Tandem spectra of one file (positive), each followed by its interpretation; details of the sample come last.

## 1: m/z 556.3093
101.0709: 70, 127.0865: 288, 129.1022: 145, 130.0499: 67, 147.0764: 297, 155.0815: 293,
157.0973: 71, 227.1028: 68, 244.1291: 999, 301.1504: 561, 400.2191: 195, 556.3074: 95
Likely formula C24H41N7O8 ([M+H]+, ion C24H42N7O8+). RT 80 s.
Peaks: 101.0709 C4H9N2O+; 127.0865 C6H11N2O+; 129.1022 C6H13N2O+; 130.0499 C5H8NO3+; 147.0764 C5H11N2O3+; 155.0815 C7H11N2O2+; 157.0973 C7H13N2O2+; 227.1028 C10H15N2O4+; 244.1291 C10H18N3O4+; 301.1504 C12H21N4O5+; 400.2191 C17H30N5O6+; 556.3074 C24H42N7O8+ (precursor)

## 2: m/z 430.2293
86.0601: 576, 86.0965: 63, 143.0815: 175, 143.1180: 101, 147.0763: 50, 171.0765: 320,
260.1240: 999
Likely formula C18H31N5O7 ([M+H]+, ion C18H32N5O7+). Class: Carboxylic acids and derivatives. RT 82 s.
Peaks: 86.0601 C4H8NO+; 86.0965 C5H12N+; 143.0815 C6H11N2O2+; 143.1180 C7H15N2O+; 147.0763 C5H11N2O3+; 171.0765 C7H11N2O3+; 260.1240 C10H18N3O5+
Ranked candidates for C18H31N5O7 [M+H]+: 8% CC(C)CC(NC(=O)CN)C(=O)N1CC(O)CC1C(=O)NCC(=O)NC(C)C(=O)O (in silico); 3% CCC(C)C(NC(=O)CN)C(=O)N1CC(O)CC1C(=O)NCC(=O)NC(C)C(=O)O (in silico); 89% none of these

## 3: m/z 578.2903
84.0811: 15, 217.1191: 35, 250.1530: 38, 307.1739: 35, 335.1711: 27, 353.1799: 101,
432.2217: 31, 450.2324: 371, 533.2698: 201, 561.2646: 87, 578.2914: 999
Likely formula C24H41N7O8 ([M+Na]+, ion C24H41N7NaO8+). Class: Polypeptides. RT 83 s.
Peaks: 84.0811 C5H10N+; 250.1530 C11H21N3NaO2+; 533.2698 C23H38N6NaO7+ loss of CH3NO; 561.2646 C24H38N6NaO8+ loss of NH3; 578.2914 C24H41N7NaO8+ (precursor)

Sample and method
Listed for the study as a whole: Pseudomonas, Bacillus
Mass spectrometer: Q Exactive
Preparation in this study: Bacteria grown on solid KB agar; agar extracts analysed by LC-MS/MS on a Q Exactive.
Time: 24 h
Project: Pseud Bac interaction
MassIVE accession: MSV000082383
